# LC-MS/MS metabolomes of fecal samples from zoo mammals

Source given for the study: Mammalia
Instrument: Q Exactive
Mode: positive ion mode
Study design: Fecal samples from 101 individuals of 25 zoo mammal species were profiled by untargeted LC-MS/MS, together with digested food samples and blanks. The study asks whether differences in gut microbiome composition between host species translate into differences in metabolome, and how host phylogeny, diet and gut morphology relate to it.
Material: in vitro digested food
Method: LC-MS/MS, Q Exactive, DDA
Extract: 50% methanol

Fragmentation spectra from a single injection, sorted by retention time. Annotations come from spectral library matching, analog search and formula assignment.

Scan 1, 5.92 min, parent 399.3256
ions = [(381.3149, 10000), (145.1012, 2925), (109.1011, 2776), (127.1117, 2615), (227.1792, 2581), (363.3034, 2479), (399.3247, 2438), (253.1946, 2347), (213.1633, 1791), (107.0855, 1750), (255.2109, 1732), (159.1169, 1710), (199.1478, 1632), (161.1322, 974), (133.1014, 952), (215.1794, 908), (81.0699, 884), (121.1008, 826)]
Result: The ion is C27H43O2+. (p = 1.00).
Fragment ions: m/z 81.0699 C6H9+; m/z 107.0855 C8H11+; m/z 109.1011 C8H13+; m/z 121.1008 C9H13+; m/z 127.1117 C8H15O+; m/z 133.1014 C10H13+; m/z 145.1012 C11H13+; m/z 159.1169 C12H15+; m/z 161.1322 C12H17+; m/z 199.1478 C15H19+; m/z 213.1633 C16H21+; m/z 215.1794 C16H23+; m/z 227.1792 C17H23+; m/z 253.1946 C19H25+; m/z 255.2109 C19H27+; m/z 363.3034 C27H39+; m/z 381.3149 C27H41O+; m/z 399.3247 C27H43O2+ precursor

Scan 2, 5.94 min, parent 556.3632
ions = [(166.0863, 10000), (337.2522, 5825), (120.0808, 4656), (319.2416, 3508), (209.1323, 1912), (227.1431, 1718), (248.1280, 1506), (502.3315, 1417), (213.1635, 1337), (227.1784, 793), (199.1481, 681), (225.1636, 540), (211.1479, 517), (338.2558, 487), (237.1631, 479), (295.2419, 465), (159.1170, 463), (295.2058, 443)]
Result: Neutral formula C33H49NO6 ([M+H]+); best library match Phe-CA, SMILES CC(CCC(=O)NC(Cc1ccccc1)C(=O)O)C1CCC2C3C(O)CC4CC(O)CCC4(C)C3CC(O)C12C.
Fragment ions: m/z 120.0808 C8H10N+ phenylalanine immonium; m/z 159.1170 C12H15+; m/z 166.0863 C9H12NO2+ (piece *NC(Cc1ccccc1)C(=O)O); m/z 199.1481 C15H19+; m/z 209.1323 C16H17+; m/z 211.1479 C16H19+; m/z 213.1635 C16H21+; m/z 225.1636 C17H21+; m/z 227.1431 C16H19O+; m/z 227.1784 C17H23+; m/z 237.1631 C18H21+; m/z 248.1280 C14H18NO3+ (piece *C(C)CCC(=O)NC(Cc1ccccc1)C(=O)O); m/z 295.2058 C21H27O+; m/z 295.2419 C22H31+; m/z 319.2416 C24H31+; m/z 337.2522 C24H33O+; m/z 502.3315 C33H44NO3+

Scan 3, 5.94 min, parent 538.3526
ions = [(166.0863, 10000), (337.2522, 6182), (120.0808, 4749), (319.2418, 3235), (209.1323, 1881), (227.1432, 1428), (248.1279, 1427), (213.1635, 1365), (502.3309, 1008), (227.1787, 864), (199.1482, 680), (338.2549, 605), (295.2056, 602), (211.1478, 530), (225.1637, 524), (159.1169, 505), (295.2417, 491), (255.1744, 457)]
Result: The ion is C33H48NO5+. Likely class: Steroids and steroid derivatives. (p = 1.00).
Fragment ions: m/z 120.0808 C8H10N+; m/z 159.1169 C12H15+; m/z 166.0863 C9H12NO2+; m/z 199.1482 C15H19+; m/z 209.1323 C16H17+; m/z 211.1478 C16H19+; m/z 213.1635 C16H21+; m/z 225.1637 C17H21+; m/z 227.1432 C16H19O+; m/z 227.1787 C17H23+; m/z 248.1279 C14H18NO3+; m/z 255.1744 C18H23O+; m/z 295.2056 C21H27O+; m/z 295.2417 C22H31+; m/z 319.2418 C24H31+; m/z 337.2522 C24H33O+; m/z 502.3309 C33H44NO3+
Candidates, with the chance of each: Phe-CA, CC(CCC(=O)NC(Cc1ccccc1)C(=O)O)C1CCC2C3C(O)CC4CC(O)CCC4(C)C3CC(O)C12C as [M+H-H2O]+, p=0.30; 7-oxophenylalaninolithocholic acid, CC(CCC(=O)NC(Cc1ccccc1)C(=O)O)C1CCC2C3C(=O)CC4CC(O)CCC4(C)C3CCC12C as [M+H]+, p=0.07; CC(CCC(=O)NC(Cc1ccccc1)C(=O)O)C1CCC2=C3CCC4CC(O)CCC4(C)C3CC(O)C21C as [M+H]+ (in silico), p=0.04; something else, p=0.59

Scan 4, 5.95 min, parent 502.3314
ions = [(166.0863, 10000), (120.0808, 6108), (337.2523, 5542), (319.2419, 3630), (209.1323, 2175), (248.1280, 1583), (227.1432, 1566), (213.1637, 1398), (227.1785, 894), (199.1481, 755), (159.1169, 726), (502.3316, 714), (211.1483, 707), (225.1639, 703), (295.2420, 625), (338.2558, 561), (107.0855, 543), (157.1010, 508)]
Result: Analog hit: Phe-DCA | CC(CCC(=O)NC(Cc1ccccc1)C(=O)O)C1CCC2C3CCC4CC(O)CCC4(C)C3CC(O)C12C | [M+H-2H2O]+ | delta -2.0157 | -H2. That gives C33H44NO3+. The formula is firmer than the structure.
Fragment ions: m/z 107.0855 C8H11+; m/z 120.0808 C8H10N+; m/z 157.1010 C12H13+; m/z 159.1169 C12H15+; m/z 166.0863 C9H12NO2+; m/z 199.1481 C15H19+; m/z 209.1323 C16H17+; m/z 211.1483 C16H19+; m/z 213.1637 C16H21+; m/z 225.1639 C17H21+; m/z 227.1432 C16H19O+; m/z 227.1785 C17H23+; m/z 248.1280 C14H18NO3+; m/z 319.2419 C24H31+; m/z 337.2523 C24H33O+; m/z 502.3316 C33H44NO3+ precursor

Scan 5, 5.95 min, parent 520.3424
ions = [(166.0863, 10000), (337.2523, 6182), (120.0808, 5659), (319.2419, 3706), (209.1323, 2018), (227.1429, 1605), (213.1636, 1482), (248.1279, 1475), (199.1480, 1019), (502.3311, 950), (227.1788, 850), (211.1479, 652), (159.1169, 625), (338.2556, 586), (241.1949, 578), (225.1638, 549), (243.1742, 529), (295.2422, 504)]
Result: C33H49NO6, seen as [M+H-2H2O]+. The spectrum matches Phe-CA, CC(CCC(=O)NC(Cc1ccccc1)C(=O)O)C1CCC2C3C(O)CC4CC(O)CCC4(C)C3CC(O)C12C (MSI level 2). Could also be Phe-gMCA (CC(CCC(=O)NC(Cc1ccccc1)C(=O)O)C1CCC2C3C(O)C(O)C4CC(O)CCC4(C)C3CCC12C).
Fragment ions: m/z 120.0808 C8H10N+; m/z 159.1169 C12H15+; m/z 166.0863 C9H12NO2+; m/z 199.1480 C15H19+; m/z 209.1323 C16H17+; m/z 211.1479 C16H19+; m/z 213.1636 C16H21+; m/z 225.1638 C17H21+; m/z 227.1429 C16H19O+; m/z 227.1788 C17H23+; m/z 241.1949 C18H25+; m/z 243.1742 C17H23O+; m/z 248.1279 C14H18NO3+; m/z 295.2422 C22H31+; m/z 319.2419 C24H31+; m/z 337.2523 C24H33O+; m/z 502.3311 C33H44NO3+

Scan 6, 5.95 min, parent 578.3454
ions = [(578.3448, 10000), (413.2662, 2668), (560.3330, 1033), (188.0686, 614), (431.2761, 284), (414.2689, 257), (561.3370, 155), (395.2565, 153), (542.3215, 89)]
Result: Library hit: Phe-CA; C33H49NO6; [M+Na]+; O=C(CCC(C)C1CCC2C3C(O)CC4CC(O)CCC4(C)C3CC(O)C12C)NC(Cc1ccccc1)C(=O)O.
Fragment ions: m/z 188.0686 C9H11NNaO2+; m/z 395.2565 C24H36NaO3+; m/z 413.2662 C24H38NaO4+; m/z 431.2761 C24H40NaO5+; m/z 560.3330 C33H47NNaO5+; m/z 578.3448 C33H49NNaO6+ precursor

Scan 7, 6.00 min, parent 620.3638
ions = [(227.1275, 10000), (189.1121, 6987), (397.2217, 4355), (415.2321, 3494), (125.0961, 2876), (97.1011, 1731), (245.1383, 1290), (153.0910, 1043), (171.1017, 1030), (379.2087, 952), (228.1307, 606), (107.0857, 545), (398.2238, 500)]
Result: Best ion formula, uncertain: C30H54NO12+.
Fragment ions: m/z 97.1011 C7H13+; m/z 107.0857 C8H11+; m/z 125.0961 C8H13O+; m/z 153.0910 C9H13O2+; m/z 171.1017 C9H15O3+; m/z 189.1121 C9H17O4+; m/z 227.1275 C12H19O4+; m/z 245.1383 C12H21O5+; m/z 397.2217 C21H33O7+; m/z 415.2321 C21H35O8+

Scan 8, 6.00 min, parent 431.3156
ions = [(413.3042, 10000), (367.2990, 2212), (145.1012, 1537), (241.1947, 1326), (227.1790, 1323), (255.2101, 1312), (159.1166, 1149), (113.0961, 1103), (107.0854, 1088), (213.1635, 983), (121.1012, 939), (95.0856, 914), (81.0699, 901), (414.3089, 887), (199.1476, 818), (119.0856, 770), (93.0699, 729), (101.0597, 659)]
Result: The ion is C27H43O4+. Likely class: Steroids and steroid derivatives. May be an in-source fragment. (p = 1.00).
Fragment ions: m/z 81.0699 C6H9+; m/z 93.0699 C7H9+; m/z 95.0856 C7H11+; m/z 101.0597 C5H9O2+; m/z 107.0854 C8H11+; m/z 113.0961 C7H13O+; m/z 119.0856 C9H11+; m/z 121.1012 C9H13+; m/z 145.1012 C11H13+; m/z 159.1166 C12H15+; m/z 199.1476 C15H19+; m/z 213.1635 C16H21+; m/z 227.1790 C17H23+; m/z 241.1947 C18H25+; m/z 255.2101 C19H27+; m/z 367.2990 C26H39O+; m/z 413.3042 C27H41O3+

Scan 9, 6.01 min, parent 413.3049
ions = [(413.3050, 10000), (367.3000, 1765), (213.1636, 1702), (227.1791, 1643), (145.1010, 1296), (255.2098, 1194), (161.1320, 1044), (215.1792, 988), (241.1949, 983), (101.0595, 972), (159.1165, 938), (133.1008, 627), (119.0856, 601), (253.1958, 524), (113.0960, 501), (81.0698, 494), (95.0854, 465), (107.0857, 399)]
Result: The ion is C27H41O3+. (p = 1.00).
Fragment ions: m/z 81.0698 C6H9+; m/z 95.0854 C7H11+; m/z 101.0595 C5H9O2+; m/z 107.0857 C8H11+; m/z 113.0960 C7H13O+; m/z 119.0856 C9H11+; m/z 133.1008 C10H13+; m/z 145.1010 C11H13+; m/z 159.1165 C12H15+; m/z 161.1320 C12H17+; m/z 213.1636 C16H21+; m/z 215.1792 C16H23+; m/z 227.1791 C17H23+; m/z 241.1949 C18H25+; m/z 253.1958 C19H25+; m/z 255.2098 C19H27+; m/z 367.3000 C26H39O+; m/z 413.3050 C27H41O3+ precursor

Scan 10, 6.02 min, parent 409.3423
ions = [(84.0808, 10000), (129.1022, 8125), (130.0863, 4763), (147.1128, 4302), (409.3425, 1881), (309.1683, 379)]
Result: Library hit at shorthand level: FA 18:2 amide of lysine | C24H44N2O3 | [M+H]+.
Fragment ions: m/z 84.0808 C5H10N+; m/z 129.1022 C6H13N2O+; m/z 130.0863 C6H12NO2+; m/z 147.1128 C6H15N2O2+; m/z 409.3425 C24H45N2O3+ precursor

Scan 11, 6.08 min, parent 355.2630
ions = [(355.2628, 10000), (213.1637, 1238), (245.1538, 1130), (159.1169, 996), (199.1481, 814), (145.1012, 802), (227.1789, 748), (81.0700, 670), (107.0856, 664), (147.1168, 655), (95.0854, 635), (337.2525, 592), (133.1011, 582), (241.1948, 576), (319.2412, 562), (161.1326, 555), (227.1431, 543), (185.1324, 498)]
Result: The ion is C24H35O2+. (p = 1.00).
Fragment ions: m/z 81.0700 C6H9+; m/z 95.0854 C7H11+; m/z 107.0856 C8H11+; m/z 133.1011 C10H13+; m/z 145.1012 C11H13+; m/z 147.1168 C11H15+; m/z 159.1169 C12H15+; m/z 161.1326 C12H17+; m/z 185.1324 C14H17+; m/z 199.1481 C15H19+; m/z 213.1637 C16H21+; m/z 227.1431 C16H19O+; m/z 227.1789 C17H23+; m/z 241.1948 C18H25+; m/z 245.1538 C16H21O2+; m/z 319.2412 C24H31+; m/z 337.2525 C24H33O+; m/z 355.2628 C24H35O2+ precursor

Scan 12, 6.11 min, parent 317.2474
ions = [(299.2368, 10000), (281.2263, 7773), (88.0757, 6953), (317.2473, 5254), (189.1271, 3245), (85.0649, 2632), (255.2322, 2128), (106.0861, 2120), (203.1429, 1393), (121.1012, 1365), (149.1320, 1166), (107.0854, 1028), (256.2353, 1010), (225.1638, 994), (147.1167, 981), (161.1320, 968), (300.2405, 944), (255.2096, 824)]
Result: Likely formula C21H32O2 ([M+H]+, ion C21H33O2+). Likely class: Steroids and steroid derivatives. (p = 0.92).
Fragment ions: m/z 85.0649 C5H9O+; m/z 107.0854 C8H11+; m/z 121.1012 C9H13+; m/z 147.1167 C11H15+; m/z 149.1320 C11H17+; m/z 161.1320 C12H17+; m/z 189.1271 C13H17O+; m/z 203.1429 C14H19O+; m/z 281.2263 C21H29+; m/z 299.2368 C21H31O+; m/z 317.2473 C21H33O2+ precursor
Candidates for C21H32O2 [M+H]+, with the chance of each: CC(=O)C1CCC2=C3CCC4CC(O)CCC4(C)C3CCC21C, p=0.30; CC(=O)C1CCC2C3CC=C4CCCCC4(C)C3C(O)CC12C, p=0.11; something else, p=0.59
